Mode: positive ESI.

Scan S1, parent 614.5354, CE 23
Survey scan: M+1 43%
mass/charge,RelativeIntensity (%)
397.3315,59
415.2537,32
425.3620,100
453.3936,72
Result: Ion C36H72NO6+, likely [M+NH4]+ of C36H68O6; structure open. Eluted at 996 s.
Peak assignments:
453.3936 C28H53O4+
425.3620 C26H49O4+
397.3315 C24H45O4+

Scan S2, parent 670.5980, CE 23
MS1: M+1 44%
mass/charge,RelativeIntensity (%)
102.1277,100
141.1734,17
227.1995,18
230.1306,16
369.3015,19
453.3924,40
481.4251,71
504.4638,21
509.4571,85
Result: Ion formula C40H80NO6+; adduct and structure open. Likely class: Glycerolipids. Eluted at 997 s.
Peak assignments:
509.4571 C32H61O4+
481.4251 C30H57O4+
453.3924 C28H53O4+
230.1306 C15H18O2+•

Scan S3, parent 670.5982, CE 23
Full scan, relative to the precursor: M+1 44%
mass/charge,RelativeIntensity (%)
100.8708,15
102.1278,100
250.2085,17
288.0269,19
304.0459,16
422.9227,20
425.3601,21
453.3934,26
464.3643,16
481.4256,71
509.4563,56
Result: Ion formula C40H80NO6+; adduct and structure open. Likely class: Glycerolipids. Eluted at 986 s.
Peak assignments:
509.4563 C32H61O4+
481.4256 C30H57O4+
453.3934 C28H53O4+

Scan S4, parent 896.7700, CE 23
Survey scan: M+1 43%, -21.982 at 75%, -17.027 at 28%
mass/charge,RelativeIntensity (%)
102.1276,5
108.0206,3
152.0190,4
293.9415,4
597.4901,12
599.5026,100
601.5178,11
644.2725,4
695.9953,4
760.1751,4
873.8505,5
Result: Level 3: TG 54:6 | C57H98O6 | [M+NH4]+. Eluted at 988 s.
Peak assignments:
601.5178 C39H69O4+
599.5026 C39H67O4+
102.1276 C6H16N+

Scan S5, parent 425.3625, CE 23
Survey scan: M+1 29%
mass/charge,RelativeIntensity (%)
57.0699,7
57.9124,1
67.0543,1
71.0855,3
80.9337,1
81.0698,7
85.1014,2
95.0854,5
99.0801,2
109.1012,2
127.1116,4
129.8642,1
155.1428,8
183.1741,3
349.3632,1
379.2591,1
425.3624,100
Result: Ion formula C26H49O4+; adduct and structure open. May be an in-source fragment. Eluted at 984 s.
Peak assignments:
425.3624 C26H49O4+ (precursor)
183.1741 C12H23O+
155.1428 C10H19O+
127.1116 C8H15O+
109.1012 C8H13+
99.0801 C6H11O+
95.0854 C7H11+
85.1014 C6H13+
81.0698 C6H9+
71.0855 C5H11+
67.0543 C5H7+
57.0699 C4H9+

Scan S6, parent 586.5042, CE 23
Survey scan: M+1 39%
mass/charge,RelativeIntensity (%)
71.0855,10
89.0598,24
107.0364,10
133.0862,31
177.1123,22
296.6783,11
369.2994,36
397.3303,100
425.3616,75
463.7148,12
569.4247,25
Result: Tentative composition C34H68NO6+. Eluted at 988 s.
Peak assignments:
425.3616 C26H49O4+
397.3303 C24H45O4+
369.2994 C22H41O4+
71.0855 C5H11+

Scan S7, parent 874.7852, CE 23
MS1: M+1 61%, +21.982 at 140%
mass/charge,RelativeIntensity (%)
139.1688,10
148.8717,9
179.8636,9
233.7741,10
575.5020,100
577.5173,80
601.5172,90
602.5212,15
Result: [M+NH4]+ of TG 52:3, C55H100O6 (rule-based lipid annotation). Only the total of carbons and double bonds is known. Eluted at 996 s.
Peak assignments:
601.5172 C39H69O4+
577.5173 C37H69O4+
575.5020 C37H67O4+

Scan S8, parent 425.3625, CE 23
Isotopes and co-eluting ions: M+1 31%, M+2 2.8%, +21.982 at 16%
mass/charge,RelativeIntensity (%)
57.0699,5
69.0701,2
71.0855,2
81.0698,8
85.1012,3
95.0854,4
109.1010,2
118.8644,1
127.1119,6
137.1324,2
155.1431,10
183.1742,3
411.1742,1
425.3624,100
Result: Ion formula C26H49O4+; adduct and structure open. May be an in-source fragment. Eluted at 995 s.
Peak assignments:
425.3624 C26H49O4+ (precursor)
183.1742 C12H23O+
155.1431 C10H19O+
137.1324 C10H17+
127.1119 C8H15O+
109.1010 C8H13+
95.0854 C7H11+
85.1012 C6H13+
81.0698 C6H9+
71.0855 C5H11+
69.0701 C5H9+
57.0699 C4H9+

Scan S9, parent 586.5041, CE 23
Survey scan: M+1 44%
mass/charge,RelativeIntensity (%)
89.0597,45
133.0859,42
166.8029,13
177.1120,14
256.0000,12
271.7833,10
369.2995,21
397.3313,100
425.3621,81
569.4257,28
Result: Tentative composition C34H68NO6+. Eluted at 977 s.
Peak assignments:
425.3621 C26H49O4+
397.3313 C24H45O4+
369.2995 C22H41O4+

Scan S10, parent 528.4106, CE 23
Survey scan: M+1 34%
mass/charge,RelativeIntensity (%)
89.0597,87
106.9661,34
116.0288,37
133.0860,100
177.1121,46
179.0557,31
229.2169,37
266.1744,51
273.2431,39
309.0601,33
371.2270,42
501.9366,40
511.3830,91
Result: Ion formula C26H58NO9+; adduct and structure open. Eluted at 996 s.
Peak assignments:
511.3830 C26H55O9+ (NH3 lost)
371.2270 C16H35O9+
273.2431 C16H33O3+
266.1744 C15H24NO3+
229.2169 C14H29O2+
179.0557 C6H11O6+
177.1121 C8H17O4+
133.0860 C6H13O3+
89.0597 C4H9O2+

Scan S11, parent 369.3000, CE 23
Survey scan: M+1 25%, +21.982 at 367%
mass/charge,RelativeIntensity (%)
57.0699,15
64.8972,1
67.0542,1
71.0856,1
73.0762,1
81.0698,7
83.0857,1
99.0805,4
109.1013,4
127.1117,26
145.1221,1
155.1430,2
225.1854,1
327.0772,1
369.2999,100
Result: Ion formula C22H41O4+; adduct and structure open. Likely class: Fatty Acyls. Eluted at 978 s.
Peak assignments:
369.2999 C22H41O4+ (precursor)
155.1430 C10H19O+
145.1221 C8H17O2+
127.1117 C8H15O+
109.1013 C8H13+
99.0805 C6H11O+
81.0698 C6H9+
67.0542 C5H7+
57.0699 C4H9+

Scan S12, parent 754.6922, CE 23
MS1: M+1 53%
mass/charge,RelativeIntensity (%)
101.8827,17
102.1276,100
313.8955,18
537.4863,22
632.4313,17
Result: Ion formula C46H92NO6+; adduct and structure open. Eluted at 982 s.
Peak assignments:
537.4863 C34H65O4+

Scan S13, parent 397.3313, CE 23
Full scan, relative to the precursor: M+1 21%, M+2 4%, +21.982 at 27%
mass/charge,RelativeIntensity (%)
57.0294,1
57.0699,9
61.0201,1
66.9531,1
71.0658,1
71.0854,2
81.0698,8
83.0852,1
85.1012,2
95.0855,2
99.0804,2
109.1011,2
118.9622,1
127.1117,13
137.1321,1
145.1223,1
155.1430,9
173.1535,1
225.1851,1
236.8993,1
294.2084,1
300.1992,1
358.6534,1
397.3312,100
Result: Ion formula C24H45O4+; adduct and structure open. Eluted at 987 s.
Peak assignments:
397.3312 C24H45O4+ (precursor)
225.1851 C14H25O2+
173.1535 C10H21O2+
155.1430 C10H19O+
145.1223 C8H17O2+
137.1321 C10H17+
127.1117 C8H15O+
109.1011 C8H13+
99.0804 C6H11O+
95.0855 C7H11+
85.1012 C6H13+
83.0852 C6H11+
81.0698 C6H9+
71.0854 C5H11+
57.0699 C4H9+

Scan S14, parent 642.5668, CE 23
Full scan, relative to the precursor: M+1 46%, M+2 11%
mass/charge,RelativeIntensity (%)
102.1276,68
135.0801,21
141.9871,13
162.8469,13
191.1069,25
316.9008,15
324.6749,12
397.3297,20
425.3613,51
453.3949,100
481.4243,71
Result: Ion formula C38H76NO6+; adduct and structure open. Likely class: Glycerolipids. Eluted at 989 s.
Peak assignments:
481.4243 C30H57O4+
453.3949 C28H53O4+
425.3613 C26H49O4+
191.1069 C12H15O2+
135.0801 C9H11O+

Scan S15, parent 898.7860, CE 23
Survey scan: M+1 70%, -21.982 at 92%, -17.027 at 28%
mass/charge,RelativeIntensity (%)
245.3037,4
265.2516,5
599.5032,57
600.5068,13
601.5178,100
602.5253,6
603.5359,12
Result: [M+NH4]+ of TG 54:5, C57H100O6 (rule-based lipid annotation). Sum composition; the individual chains are not resolved. Eluted at 983 s.
Peak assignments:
603.5359 C39H71O4+
601.5178 C39H69O4+
599.5032 C39H67O4+
265.2516 C18H33O+

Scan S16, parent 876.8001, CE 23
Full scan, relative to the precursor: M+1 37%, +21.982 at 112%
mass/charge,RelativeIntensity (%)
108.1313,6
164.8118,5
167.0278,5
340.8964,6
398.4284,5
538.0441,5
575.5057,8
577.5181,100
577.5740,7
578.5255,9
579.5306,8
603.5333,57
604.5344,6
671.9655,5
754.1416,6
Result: [M+NH4]+ of TG 52:2, C55H102O6 (rule-based lipid annotation). Eluted at 991 s.
Peak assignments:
603.5333 C39H71O4+
577.5181 C37H69O4+

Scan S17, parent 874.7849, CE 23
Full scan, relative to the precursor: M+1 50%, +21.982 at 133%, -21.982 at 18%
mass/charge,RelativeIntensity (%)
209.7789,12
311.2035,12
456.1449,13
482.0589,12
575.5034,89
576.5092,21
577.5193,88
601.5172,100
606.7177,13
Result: triacylglycerol; TG 52:3; C55H100O6; [M+NH4]+. Eluted at 981 s.
Peak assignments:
601.5172 C39H69O4+
577.5193 C37H69O4+
575.5034 C37H67O4+

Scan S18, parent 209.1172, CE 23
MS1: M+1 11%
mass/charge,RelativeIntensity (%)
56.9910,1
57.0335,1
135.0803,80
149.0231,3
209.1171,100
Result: Ion formula C12H17O3+; adduct and structure open. Eluted at 995 s.
Peak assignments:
209.1171 C12H17O3+ (precursor)
135.0803 C9H11O+ (C3H6O2 lost)

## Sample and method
Sample origin: Homo sapiens
Mass spectrometer: Thermo Orbitrap Exploris 240
Strain: HFF-hTERT fibroblasts
Treatment: mock infection
Material: cultured fibroblast cells
Time: 72 hours post infection
Sample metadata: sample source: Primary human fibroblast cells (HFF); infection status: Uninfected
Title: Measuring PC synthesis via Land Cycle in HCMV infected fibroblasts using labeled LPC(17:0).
